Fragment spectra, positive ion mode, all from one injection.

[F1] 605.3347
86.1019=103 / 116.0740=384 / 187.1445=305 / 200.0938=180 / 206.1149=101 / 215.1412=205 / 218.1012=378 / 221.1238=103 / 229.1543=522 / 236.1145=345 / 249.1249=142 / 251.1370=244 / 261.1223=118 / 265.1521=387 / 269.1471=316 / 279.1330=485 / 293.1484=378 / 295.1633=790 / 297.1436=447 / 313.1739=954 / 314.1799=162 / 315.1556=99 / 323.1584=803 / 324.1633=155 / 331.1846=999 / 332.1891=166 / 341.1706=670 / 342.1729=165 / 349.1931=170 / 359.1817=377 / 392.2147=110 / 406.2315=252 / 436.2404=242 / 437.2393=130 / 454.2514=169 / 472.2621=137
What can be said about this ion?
Ion C27H49N4O11+, likely [M+H]+ of C27H48N4O11; structure open. Class: Carboxylic acids and derivatives. Confidence 0.91. Elutes at 3.4 min.

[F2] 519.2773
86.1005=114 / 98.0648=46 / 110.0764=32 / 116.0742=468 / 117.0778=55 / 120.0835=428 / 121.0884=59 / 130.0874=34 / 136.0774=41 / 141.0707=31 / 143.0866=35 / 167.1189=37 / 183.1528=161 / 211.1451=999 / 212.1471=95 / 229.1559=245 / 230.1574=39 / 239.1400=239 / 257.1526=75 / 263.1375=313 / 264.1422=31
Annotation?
The ion is C26H39N4O7+. Class: Carboxylic acids and derivatives. Confidence 0.91. Elutes at 3.6 min.

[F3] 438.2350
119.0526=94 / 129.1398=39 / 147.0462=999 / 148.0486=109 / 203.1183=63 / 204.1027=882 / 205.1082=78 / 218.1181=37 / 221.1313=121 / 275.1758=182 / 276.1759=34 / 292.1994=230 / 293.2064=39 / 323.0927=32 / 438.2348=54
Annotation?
Main product ions: 275.1758 C16H23N2O2+, 204.1027 C12H14NO2+, 203.1183 C12H15N2O+, 147.0462 C9H7O2+. C25H31N3O4, [M+H]+: Dicoumaroyl Spermidine or an isomer (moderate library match). c1(C=CC(=O)NCCCNCCCCNC(=O)C=Cc2ccc(O)cc2)ccc(O)cc1. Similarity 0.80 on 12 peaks. Elutes at 3.6 min.

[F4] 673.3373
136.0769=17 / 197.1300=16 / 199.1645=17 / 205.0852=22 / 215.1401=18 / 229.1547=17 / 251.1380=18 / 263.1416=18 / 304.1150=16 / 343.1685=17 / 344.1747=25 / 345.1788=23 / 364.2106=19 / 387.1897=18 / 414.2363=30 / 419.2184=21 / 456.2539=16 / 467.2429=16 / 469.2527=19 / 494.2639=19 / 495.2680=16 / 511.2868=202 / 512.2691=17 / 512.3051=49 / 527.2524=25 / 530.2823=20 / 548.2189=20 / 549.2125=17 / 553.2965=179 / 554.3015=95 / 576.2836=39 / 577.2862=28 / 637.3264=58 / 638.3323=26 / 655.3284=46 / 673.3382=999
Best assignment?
Best formula C38H45FN4O6 as [M+H]+; not identified further. Elutes at 4.0 min.

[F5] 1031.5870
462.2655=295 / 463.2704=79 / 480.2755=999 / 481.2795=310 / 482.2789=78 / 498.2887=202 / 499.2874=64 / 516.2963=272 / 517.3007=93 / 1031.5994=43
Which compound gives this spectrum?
The ion is C52H91N2O14S2+. Class: Steroids and steroid derivatives. Confidence 0.94. Elutes at 4.2 min.
Chance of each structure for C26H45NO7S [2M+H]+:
  0.30 taurohyocholic acid, CC(CCC(=O)NCCS(=O)(=O)O)C1CCC2C3C(O)C(O)C4CC(O)CCC4(C)C3CCC12C
  0.10 Taurocholic acid, CC(CCC(=O)NCCS(=O)(=O)O)C1CCC2C3C(O)CC4CC(O)CCC4(C)C3CC(O)C12C
  0.60 something else

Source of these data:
Organism: Mus musculus
Mass spectrometer: maXis 4G
Run details: treatment: taurocholic acid gavage; extract: methanol-water (7:3); material: feces; time: time point 2
Dataset: Bile acids gavage experiment
